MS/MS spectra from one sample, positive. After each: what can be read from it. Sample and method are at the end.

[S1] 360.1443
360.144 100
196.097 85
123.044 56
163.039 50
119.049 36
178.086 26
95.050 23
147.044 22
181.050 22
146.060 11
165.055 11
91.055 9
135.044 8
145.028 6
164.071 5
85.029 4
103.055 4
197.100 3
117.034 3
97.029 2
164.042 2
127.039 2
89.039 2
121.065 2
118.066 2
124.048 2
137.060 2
Likely formula C19H21NO6 ([M+H]+, ion C19H22NO6+). Collision energy 27.5.
Peaks:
  85.029: C4H5O2+
  91.055: C7H7+
  95.050: C6H7O+
  103.055: C8H7+
  119.049: C8H7O+
  123.044: C7H7O2+
  135.044: C8H7O2+
  145.028: C9H5O2+
  146.060: C9H8NO+
  147.044: C9H7O2+
  163.039: C9H7O3+
  164.071: C9H10NO2+
  165.055: C9H9O3+
  178.086: C10H12NO2+
  181.050: C9H9O4+
  196.097: C10H14NO3+
  360.144: C19H22NO6+ (precursor)

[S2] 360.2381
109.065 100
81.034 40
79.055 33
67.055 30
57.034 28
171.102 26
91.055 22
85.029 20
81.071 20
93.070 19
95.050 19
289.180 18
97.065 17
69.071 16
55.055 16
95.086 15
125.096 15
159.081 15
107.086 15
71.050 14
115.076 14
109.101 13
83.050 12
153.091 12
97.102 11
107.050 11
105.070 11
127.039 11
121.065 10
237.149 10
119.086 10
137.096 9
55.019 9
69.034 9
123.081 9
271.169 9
Likely formula C18H30O6 ([M+NH4]+, ion C18H34NO6+). Collision energy 27.5.
Peaks:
  55.019: C3H3O+
  55.055: C4H7+
  57.034: C3H5O+
  67.055: C5H7+
  69.034: C4H5O+
  69.071: C5H9+
  71.050: C4H7O+
  79.055: C6H7+
  81.034: C5H5O+
  81.071: C6H9+
  83.050: C5H7O+
  85.029: C4H5O2+
  91.055: C7H7+
  93.070: C7H9+
  95.050: C6H7O+
  95.086: C7H11+
  97.065: C6H9O+
  97.102: C7H13+
  105.070: C8H9+
  107.050: C7H7O+
  107.086: C8H11+
  109.065: C7H9O+
  109.101: C8H13+
  115.076: C6H11O2+
  119.086: C9H11+
  121.065: C8H9O+
  123.081: C8H11O+
  125.096: C8H13O+
  127.039: C6H7O3+
  137.096: C9H13O+
  153.091: C9H13O2+
  159.081: C11H11O+
  171.102: C9H15O3+
  271.169: C18H23O2+
  289.180: C18H25O3+

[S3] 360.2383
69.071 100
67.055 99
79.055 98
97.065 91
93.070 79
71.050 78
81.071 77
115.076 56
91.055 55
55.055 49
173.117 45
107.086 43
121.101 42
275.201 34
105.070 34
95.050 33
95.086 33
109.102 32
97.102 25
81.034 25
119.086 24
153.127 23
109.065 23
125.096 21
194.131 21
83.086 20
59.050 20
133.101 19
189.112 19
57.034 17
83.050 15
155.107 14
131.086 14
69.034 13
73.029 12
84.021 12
Likely formula C18H30O6 ([M+NH4]+, ion C18H34NO6+). Collision energy 27.5.
Peaks:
  55.055: C4H7+
  57.034: C3H5O+
  59.050: C3H7O+
  67.055: C5H7+
  69.034: C4H5O+
  69.071: C5H9+
  71.050: C4H7O+
  73.029: C3H5O2+
  79.055: C6H7+
  81.034: C5H5O+
  81.071: C6H9+
  83.050: C5H7O+
  83.086: C6H11+
  91.055: C7H7+
  93.070: C7H9+
  95.050: C6H7O+
  95.086: C7H11+
  97.065: C6H9O+
  97.102: C7H13+
  105.070: C8H9+
  107.086: C8H11+
  109.065: C7H9O+
  109.102: C8H13+
  115.076: C6H11O2+
  119.086: C9H11+
  121.101: C9H13+
  125.096: C8H13O+
  131.086: C10H11+
  133.101: C10H13+
  153.127: C10H17O+
  155.107: C9H15O2+
  173.117: C9H17O3+
  189.112: C9H17O4+
  194.131: C12H18O2+•

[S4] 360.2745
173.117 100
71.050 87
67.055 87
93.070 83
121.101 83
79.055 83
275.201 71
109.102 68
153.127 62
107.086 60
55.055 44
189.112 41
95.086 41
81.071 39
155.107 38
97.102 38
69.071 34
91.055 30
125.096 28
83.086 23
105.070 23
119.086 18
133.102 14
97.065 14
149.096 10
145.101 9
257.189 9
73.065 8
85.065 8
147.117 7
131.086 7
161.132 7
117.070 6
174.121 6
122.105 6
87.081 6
Likely formula C19H34O5 ([M+NH4]+, ion C19H38NO5+). Collision energy 27.5.
Peaks:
  55.055: C4H7+
  67.055: C5H7+
  69.071: C5H9+
  71.050: C4H7O+
  73.065: C4H9O+
  79.055: C6H7+
  81.071: C6H9+
  83.086: C6H11+
  85.065: C5H9O+
  87.081: C5H11O+
  91.055: C7H7+
  93.070: C7H9+
  95.086: C7H11+
  97.065: C6H9O+
  97.102: C7H13+
  105.070: C8H9+
  107.086: C8H11+
  109.102: C8H13+
  117.070: C9H9+
  119.086: C9H11+
  121.101: C9H13+
  125.096: C8H13O+
  131.086: C10H11+
  133.102: C10H13+
  145.101: C11H13+
  147.117: C11H15+
  149.096: C10H13O+
  153.127: C10H17O+
  155.107: C9H15O2+
  161.132: C12H17+
  173.117: C9H17O3+
  189.112: C9H17O4+
  275.201: C18H27O2+

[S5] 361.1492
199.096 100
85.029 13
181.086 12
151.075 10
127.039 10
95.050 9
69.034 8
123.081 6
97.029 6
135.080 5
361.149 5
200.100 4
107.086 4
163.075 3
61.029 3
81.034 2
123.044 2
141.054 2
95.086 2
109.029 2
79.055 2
Likely formula C16H24O9 ([M+H]+, ion C16H25O9+). Collision energy 27.5.
Peaks:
  69.034: C4H5O+
  85.029: C4H5O2+
  95.050: C6H7O+
  97.029: C5H5O2+
  123.081: C8H11O+
  127.039: C6H7O3+
  135.080: C9H11O+
  151.075: C9H11O2+
  181.086: C10H13O3+
  199.096: C10H15O4+
  361.149: C16H25O9+ (precursor)
